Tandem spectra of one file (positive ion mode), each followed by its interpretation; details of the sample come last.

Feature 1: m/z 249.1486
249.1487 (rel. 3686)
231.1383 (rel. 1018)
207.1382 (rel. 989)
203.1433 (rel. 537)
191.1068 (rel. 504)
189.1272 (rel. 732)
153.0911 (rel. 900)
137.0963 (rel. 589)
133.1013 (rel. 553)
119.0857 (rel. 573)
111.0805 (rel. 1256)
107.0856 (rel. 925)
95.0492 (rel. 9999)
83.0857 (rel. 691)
The ion is C15H21O3+. Observed at 7.8 min.
Peaks:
  83.0857 = C6H11+ (loss of C9H10O3)
  95.0492 = C6H7O+ (loss of C9H14O2)
  107.0856 = C8H11+ (loss of C7H10O3)
  111.0805 = C7H11O+ (loss of C8H10O2)
  119.0857 = C9H11+ (loss of C6H10O3)
  133.1013 = C10H13+ (loss of C5H8O3)
  137.0963 = C9H13O+ (loss of C6H8O2)
  153.0911 = C9H13O2+ (loss of C6H8O)
  189.1272 = C13H17O+ (loss of C2H4O2)
  191.1068 = C12H15O2+ (loss of C3H6O)
  203.1433 = C14H19O+ (loss of CH2O2)
  207.1382 = C13H19O2+ (loss of C2H2O)
  231.1383 = C15H19O2+ (loss of H2O)
  249.1487 = precursor

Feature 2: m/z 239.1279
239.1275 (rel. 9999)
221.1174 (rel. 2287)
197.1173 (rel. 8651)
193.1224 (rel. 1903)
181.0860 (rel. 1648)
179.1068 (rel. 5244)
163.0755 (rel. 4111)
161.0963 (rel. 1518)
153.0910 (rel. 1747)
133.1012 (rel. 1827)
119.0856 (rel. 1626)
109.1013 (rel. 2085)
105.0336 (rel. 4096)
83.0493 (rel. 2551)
Likely formula C13H18O4 ([M+H]+, ion C13H19O4+). Observed at 7.8 min.
Peaks:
  83.0493 = C5H7O+ (loss of C8H12O3)
  105.0336 = C7H5O+ (loss of C6H14O3)
  109.1013 = C8H13+ (loss of C5H6O4)
  119.0856 = C9H11+ (loss of C4H8O4)
  133.1012 = C10H13+ (loss of C3H6O4)
  153.0910 = C9H13O2+ (loss of C4H6O2)
  161.0963 = C11H13O+ (loss of C2H6O3)
  163.0755 = C10H11O2+ (loss of C3H8O2)
  179.1068 = C11H15O2+ (loss of C2H4O2)
  181.0860 = C10H13O3+ (loss of C3H6O)
  193.1224 = C12H17O2+ (loss of CH2O2)
  197.1173 = C11H17O3+ (loss of C2H2O)
  221.1174 = C13H17O3+ (loss of H2O)
  239.1275 = precursor

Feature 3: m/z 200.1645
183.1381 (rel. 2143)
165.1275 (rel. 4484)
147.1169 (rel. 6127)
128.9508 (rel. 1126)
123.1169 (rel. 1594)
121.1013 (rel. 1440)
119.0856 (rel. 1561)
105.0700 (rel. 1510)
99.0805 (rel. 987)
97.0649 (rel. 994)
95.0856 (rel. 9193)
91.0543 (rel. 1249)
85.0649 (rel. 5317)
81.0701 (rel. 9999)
The ion is C11H22NO2+. Observed at 7.8 min.
Peaks:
  81.0701 = C6H9+ (loss of C5H13NO2)
  85.0649 = C5H9O+ (loss of C6H13NO)
  91.0543 = C7H7+ (loss of C4H15NO2)
  95.0856 = C7H11+ (loss of C4H11NO2)
  97.0649 = C6H9O+ (loss of C5H13NO)
  99.0805 = C6H11O+ (loss of C5H11NO)
  105.0700 = C8H9+ (loss of C3H13NO2)
  119.0856 = C9H11+ (loss of C2H11NO2)
  121.1013 = C9H13+ (loss of C2H9NO2)
  123.1169 = C9H15+ (loss of C2H7NO2)
  147.1169 = C11H15+ (loss of 2 H2O + NH3)
  165.1275 = C11H17O+ (loss of H2O + NH3)
  183.1381 = C11H19O2+ (loss of NH3)

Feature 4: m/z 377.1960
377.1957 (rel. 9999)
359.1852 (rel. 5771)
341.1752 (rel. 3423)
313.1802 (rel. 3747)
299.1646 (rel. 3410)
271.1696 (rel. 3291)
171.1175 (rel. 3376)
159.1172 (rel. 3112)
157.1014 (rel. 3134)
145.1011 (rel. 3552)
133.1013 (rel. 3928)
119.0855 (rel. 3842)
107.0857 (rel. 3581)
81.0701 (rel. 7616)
The ion is C21H29O6+. Observed at 7.8 min.
Peaks:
  81.0701 = C6H9+
  107.0857 = C8H11+
  119.0855 = C9H11+
  133.1013 = C10H13+
  145.1011 = C11H13+
  157.1014 = C12H13+
  159.1172 = C12H15+
  171.1175 = C13H15+
  271.1696 = C18H23O2+ (loss of C3H6O4)
  299.1646 = C19H23O3+ (loss of C2H6O3)
  313.1802 = C20H25O3+ (loss of CH2O2 + H2O)
  341.1752 = C21H25O4+ (loss of 2 H2O)
  359.1852 = C21H27O5+ (loss of H2O)
  377.1957 = precursor

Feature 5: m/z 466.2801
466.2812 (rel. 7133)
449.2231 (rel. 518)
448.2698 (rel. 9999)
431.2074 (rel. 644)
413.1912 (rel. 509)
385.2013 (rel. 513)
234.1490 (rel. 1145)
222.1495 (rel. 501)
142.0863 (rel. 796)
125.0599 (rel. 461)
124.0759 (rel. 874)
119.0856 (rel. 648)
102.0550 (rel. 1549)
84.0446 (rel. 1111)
The ion is C25H40NO7+. Observed at 7.7 min.
Peaks:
  84.0446 = C4H6NO+
  102.0550 = C4H8NO2+
  119.0856 = C9H11+
  124.0759 = C7H10NO+
  125.0599 = C7H9O2+
  142.0863 = C7H12NO2+
  222.1495 = C13H20NO2+
  234.1490 = C14H20NO2+
  385.2013 = C23H29O5+ (loss of C2H11NO2)
  448.2698 = C25H38NO6+ (loss of H2O)
  466.2812 = precursor

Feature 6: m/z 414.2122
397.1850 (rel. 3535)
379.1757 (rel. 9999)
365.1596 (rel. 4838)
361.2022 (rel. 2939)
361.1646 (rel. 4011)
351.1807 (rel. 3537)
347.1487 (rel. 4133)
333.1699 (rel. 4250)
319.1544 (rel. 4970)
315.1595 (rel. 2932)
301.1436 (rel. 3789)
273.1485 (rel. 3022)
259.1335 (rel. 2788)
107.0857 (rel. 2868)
Likely formula C20H28O8 ([M+NH4]+, ion C20H32NO8+). Observed at 7.7 min.
Peaks:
  107.0857 = C8H11+
  273.1485 = C17H21O3+ (loss of C3H11NO5)
  301.1436 = C18H21O4+ (loss of C2H11NO4)
  315.1595 = C19H23O4+ (loss of CH9NO4)
  319.1544 = C18H23O5+ (loss of C2H9NO3)
  333.1699 = C19H25O5+ (loss of CH7NO3)
  347.1487 = C19H23O6+ (loss of CH9NO2)
  351.1807 = C19H27O6+ (loss of CH5NO2)
  361.1646 = C20H25O6+ (loss of 2 H2O + NH3)
  365.1596 = C19H25O7+ (loss of CH7NO)
  379.1757 = C20H27O7+ (loss of H2O + NH3)
  397.1850 = C20H29O8+ (loss of NH3)

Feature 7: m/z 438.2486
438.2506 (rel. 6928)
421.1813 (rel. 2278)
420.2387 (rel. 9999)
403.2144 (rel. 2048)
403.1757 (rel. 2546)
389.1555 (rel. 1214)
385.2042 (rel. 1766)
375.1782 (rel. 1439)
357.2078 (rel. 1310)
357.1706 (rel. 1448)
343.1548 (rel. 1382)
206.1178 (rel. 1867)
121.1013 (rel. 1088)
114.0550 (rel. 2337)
The ion is C23H36NO7+. Observed at 7.7 min.
Peaks:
  121.1013 = C9H13+
  206.1178 = C12H16NO2+
  343.1548 = C20H23O5+ (loss of C3H13NO2)
  357.1706 = C21H25O5+ (loss of C2H11NO2)
  420.2387 = C23H34NO6+ (loss of H2O)
  438.2506 = precursor

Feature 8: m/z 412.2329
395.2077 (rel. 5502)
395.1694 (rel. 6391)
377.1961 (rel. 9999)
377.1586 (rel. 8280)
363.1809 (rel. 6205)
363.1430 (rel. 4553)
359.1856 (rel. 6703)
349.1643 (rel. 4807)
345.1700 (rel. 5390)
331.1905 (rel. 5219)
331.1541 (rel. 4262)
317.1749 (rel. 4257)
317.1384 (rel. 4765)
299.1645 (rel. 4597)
Likely formula C21H30O7 ([M+NH4]+, ion C21H34NO7+). Observed at 7.7 min.
Peaks:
  299.1645 = C19H23O3+ (loss of C2H11NO4)
  317.1384 = C18H21O5+ (loss of C3H13NO2)
  317.1749 = C19H25O4+ (loss of C2H9NO3)
  331.1541 = C19H23O5+ (loss of C2H11NO2)
  331.1905 = C20H27O4+ (loss of CH7NO3)
  345.1700 = C20H25O5+ (loss of CH9NO2)
  349.1643 = C19H25O6+ (loss of C2H9NO)
  359.1856 = C21H27O5+ (loss of 2 H2O + NH3)
  363.1809 = C20H27O6+ (loss of CH7NO)
  377.1961 = C21H29O6+ (loss of H2O + NH3)
  395.2077 = C21H31O7+ (loss of NH3)

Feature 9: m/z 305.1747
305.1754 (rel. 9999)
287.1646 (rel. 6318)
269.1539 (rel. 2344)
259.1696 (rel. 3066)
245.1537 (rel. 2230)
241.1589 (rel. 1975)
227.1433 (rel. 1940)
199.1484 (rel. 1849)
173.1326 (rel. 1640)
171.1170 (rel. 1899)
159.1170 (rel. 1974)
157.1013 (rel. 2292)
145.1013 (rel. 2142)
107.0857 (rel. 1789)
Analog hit: parthenolide | C=C1C(=O)OC2C1CCC(C)=CCCC1(C)OC21 | [M+H]+ | delta +56.0262 | +C3H4O. (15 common, 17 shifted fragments) That gives C18H24O4 ([M+H]+). Treat the relationship as a lead only. Observed at 7.7 min.
Peaks:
  107.0857 = C8H11+ (loss of C10H14O4)
  145.1013 = C11H13+ (loss of C7H12O4)
  157.1013 = C12H13+ (loss of C6H12O4)
  159.1170 = C12H15+ (loss of C6H10O4)
  171.1170 = C13H15+ (loss of C5H10O4)
  227.1433 = C16H19O+ (loss of C2H6O3)
  241.1589 = C17H21O+ (loss of CH2O2 + H2O)
  245.1537 = C16H21O2+ (loss of C2H4O2)
  259.1696 = C17H23O2+ (loss of CH2O2)
  269.1539 = C18H21O2+ (loss of 2 H2O)
  287.1646 = C18H23O3+ (loss of H2O)
  305.1754 = precursor

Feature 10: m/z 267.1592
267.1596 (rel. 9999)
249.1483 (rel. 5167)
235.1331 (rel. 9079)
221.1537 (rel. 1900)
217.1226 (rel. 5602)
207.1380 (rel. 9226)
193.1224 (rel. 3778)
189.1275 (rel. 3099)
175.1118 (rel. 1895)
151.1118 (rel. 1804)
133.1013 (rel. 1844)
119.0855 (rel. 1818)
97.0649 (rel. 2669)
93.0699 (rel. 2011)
The ion is C15H23O4+. Observed at 7.8 min.
Peaks:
  93.0699 = C7H9+ (loss of C8H14O4)
  97.0649 = C6H9O+ (loss of C9H14O3)
  119.0855 = C9H11+ (loss of C6H12O4)
  133.1013 = C10H13+ (loss of C5H10O4)
  151.1118 = C10H15O+ (loss of C5H8O3)
  175.1118 = C12H15O+ (loss of C3H8O3)
  189.1275 = C13H17O+ (loss of C2H6O3)
  193.1224 = C12H17O2+ (loss of C3H6O2)
  207.1380 = C13H19O2+ (loss of C2H4O2)
  217.1226 = C14H17O2+ (loss of CH6O2)
  221.1537 = C14H21O2+ (loss of CH2O2)
  235.1331 = C14H19O3+ (loss of CH4O)
  249.1483 = C15H21O3+ (loss of H2O)
  267.1596 = precursor

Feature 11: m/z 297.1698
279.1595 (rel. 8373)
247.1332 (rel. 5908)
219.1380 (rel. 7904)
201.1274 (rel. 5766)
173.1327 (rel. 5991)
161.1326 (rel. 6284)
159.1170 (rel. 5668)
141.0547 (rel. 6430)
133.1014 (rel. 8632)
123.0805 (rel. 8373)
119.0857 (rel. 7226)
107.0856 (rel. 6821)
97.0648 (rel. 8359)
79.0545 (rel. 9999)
The ion is C16H25O5+. Observed at 7.7 min.
Peaks:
  79.0545 = C6H7+
  97.0648 = C6H9O+
  107.0856 = C8H11+ (loss of C8H14O5)
  119.0857 = C9H11+ (loss of C7H14O5)
  123.0805 = C8H11O+ (loss of C8H14O4)
  133.1014 = C10H13+ (loss of C6H12O5)
  141.0547 = C7H9O3+ (loss of C9H16O2)
  159.1170 = C12H15+ (loss of C4H10O5)
  161.1326 = C12H17+ (loss of C4H8O5)
  173.1327 = C13H17+ (loss of C3H8O5)
  201.1274 = C14H17O+ (loss of C2H8O4)
  219.1380 = C14H19O2+ (loss of C2H6O3)
  247.1332 = C15H19O3+ (loss of CH6O2)
  279.1595 = C16H23O4+ (loss of H2O)

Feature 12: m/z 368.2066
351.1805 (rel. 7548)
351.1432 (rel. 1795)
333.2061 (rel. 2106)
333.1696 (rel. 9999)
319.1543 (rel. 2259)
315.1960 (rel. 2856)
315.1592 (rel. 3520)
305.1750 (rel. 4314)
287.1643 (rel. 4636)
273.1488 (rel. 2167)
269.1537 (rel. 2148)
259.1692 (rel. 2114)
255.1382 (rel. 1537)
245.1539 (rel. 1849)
Likely formula C19H26O6 ([M+NH4]+, ion C19H30NO6+). Observed at 7.7 min.
Peaks:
  245.1539 = C16H21O2+ (loss of C3H9NO4)
  255.1382 = C17H19O2+ (loss of C2H11NO4)
  259.1692 = C17H23O2+ (loss of C2H7NO4)
  269.1537 = C18H21O2+ (loss of CH9NO4)
  273.1488 = C17H21O3+ (loss of C2H9NO3)
  287.1643 = C18H23O3+ (loss of CH7NO3)
  305.1750 = C18H25O4+ (loss of CH5NO2)
  315.1592 = C19H23O4+ (loss of 2 H2O + NH3)
  319.1543 = C18H23O5+ (loss of CH7NO)
  333.1696 = C19H25O5+ (loss of H2O + NH3)
  351.1805 = C19H27O6+ (loss of NH3)

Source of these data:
Source given for the study: environmental samples
Mass spectrometer: Q Exactive
Study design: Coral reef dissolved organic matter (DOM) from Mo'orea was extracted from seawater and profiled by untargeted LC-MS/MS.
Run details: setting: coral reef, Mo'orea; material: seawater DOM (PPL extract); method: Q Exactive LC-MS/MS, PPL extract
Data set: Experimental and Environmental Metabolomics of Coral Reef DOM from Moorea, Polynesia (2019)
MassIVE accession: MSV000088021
